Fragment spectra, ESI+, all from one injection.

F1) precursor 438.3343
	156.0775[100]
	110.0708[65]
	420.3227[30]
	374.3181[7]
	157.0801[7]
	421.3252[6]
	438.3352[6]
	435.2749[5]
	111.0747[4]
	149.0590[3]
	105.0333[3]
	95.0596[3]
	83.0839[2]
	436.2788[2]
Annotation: C24H44N3O4+; most likely C24H43N3O4 as [M+H]+. No structure assigned. Retention 335 s.
Fragment ions: m/z 110.0708 C5H8N3+ | m/z 156.0775 C6H10N3O2+ | m/z 374.3181 C23H40N3O+ (CH2O2 + H2O lost) | m/z 420.3227 C24H42N3O3+ (H2O lost) | m/z 438.3352 C24H44N3O4+ precursor

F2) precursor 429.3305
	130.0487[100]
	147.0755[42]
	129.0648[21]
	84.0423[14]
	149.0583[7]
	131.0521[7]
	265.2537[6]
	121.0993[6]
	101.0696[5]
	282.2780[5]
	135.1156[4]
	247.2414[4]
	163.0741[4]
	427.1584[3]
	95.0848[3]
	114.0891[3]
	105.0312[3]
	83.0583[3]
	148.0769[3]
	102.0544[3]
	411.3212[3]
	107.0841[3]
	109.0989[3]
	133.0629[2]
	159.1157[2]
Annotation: C23H45N2O5+; most likely C23H44N2O5 as [M+H]+. No structure assigned. Class: Carboxylic acids and derivatives. Retention 363 s.
Fragment ions: m/z 101.0696 C4H9N2O+ | m/z 121.0993 C4H13N2O2+ | m/z 129.0648 C5H9N2O2+ | m/z 130.0487 C5H8NO3+ | m/z 135.1156 C10H15+ | m/z 147.0755 C5H11N2O3+ | m/z 149.0583 C9H9O2+ | m/z 265.2537 C18H33O+ | m/z 282.2780 C18H36NO+

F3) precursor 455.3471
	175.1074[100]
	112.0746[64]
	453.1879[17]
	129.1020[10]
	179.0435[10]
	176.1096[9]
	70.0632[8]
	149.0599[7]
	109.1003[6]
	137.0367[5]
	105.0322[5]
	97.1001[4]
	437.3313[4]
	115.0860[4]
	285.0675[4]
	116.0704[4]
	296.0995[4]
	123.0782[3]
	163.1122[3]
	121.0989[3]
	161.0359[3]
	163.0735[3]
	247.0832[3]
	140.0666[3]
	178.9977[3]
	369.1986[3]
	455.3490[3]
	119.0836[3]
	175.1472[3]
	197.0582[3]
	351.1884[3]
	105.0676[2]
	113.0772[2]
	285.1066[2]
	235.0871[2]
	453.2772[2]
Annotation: Best ion formula, uncertain: C25H47N2O5+. Retention 351 s.
Fragment ions: m/z 97.1001 C7H13+ | m/z 105.0322 C7H5O+ | m/z 109.1003 C8H13+ | m/z 112.0746 C6H10NO+ | m/z 115.0860 C5H11N2O+ | m/z 116.0704 C5H10NO2+ | m/z 129.1020 C6H13N2O+ | m/z 137.0367 C6H5N2O2+ | m/z 149.0599 C9H9O2+ | m/z 175.1074 C7H15N2O3+ | m/z 179.0435 C8H7N2O3+ | m/z 455.3490 C25H47N2O5+ precursor

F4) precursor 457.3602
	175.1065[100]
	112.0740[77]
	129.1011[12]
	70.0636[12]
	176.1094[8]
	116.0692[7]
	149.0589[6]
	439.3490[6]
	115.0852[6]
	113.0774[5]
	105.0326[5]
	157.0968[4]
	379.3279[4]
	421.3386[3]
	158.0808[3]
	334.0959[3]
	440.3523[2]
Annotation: C25H49N2O5+; most likely C25H48N2O5 as [M+H]+. No structure assigned. Class: Carboxylic acids and derivatives. Retention 371 s.
Fragment ions: m/z 70.0636 C4H8N+ | m/z 105.0326 C7H5O+ | m/z 115.0852 C5H11N2O+ | m/z 116.0692 C5H10NO2+ | m/z 129.1011 C6H13N2O+ | m/z 149.0589 C9H9O2+ | m/z 157.0968 C7H13N2O2+ | m/z 175.1065 C7H15N2O3+ | m/z 439.3490 C25H47N2O4+ (H2O lost)
Candidates for C25H48N2O5 [M+H]+, with the chance of each: CCCCCCC(O)CCCCCCCCCCC(=O)NC(CCCNC(C)=O)C(=O)O (in silico): 0.07 | CCCCCCC(O)CCCCCCCCCCC(=O)NCCCC(NC(C)=O)C(=O)O (in silico): 0.04 | none of these: 0.89

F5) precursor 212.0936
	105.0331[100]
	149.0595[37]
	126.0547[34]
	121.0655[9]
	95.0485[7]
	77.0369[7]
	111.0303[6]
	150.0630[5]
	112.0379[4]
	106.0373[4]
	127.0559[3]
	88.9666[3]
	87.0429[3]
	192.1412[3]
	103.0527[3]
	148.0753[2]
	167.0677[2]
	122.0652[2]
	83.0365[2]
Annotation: The ion is C10H14NO4+. Retention 27 s.
Fragment ions: m/z 77.0369 C6H5+ | m/z 95.0485 C6H7O+ | m/z 105.0331 C7H5O+ | m/z 112.0379 C5H6NO2+ | m/z 121.0655 C8H9O+ (C2H5NO3 lost) | m/z 126.0547 C6H8NO2+ (C4H6O2 lost) | m/z 149.0595 C9H9O2+ (CH5NO2 lost)

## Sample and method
Source: Homo sapiens
MS platform: maXis
Preparation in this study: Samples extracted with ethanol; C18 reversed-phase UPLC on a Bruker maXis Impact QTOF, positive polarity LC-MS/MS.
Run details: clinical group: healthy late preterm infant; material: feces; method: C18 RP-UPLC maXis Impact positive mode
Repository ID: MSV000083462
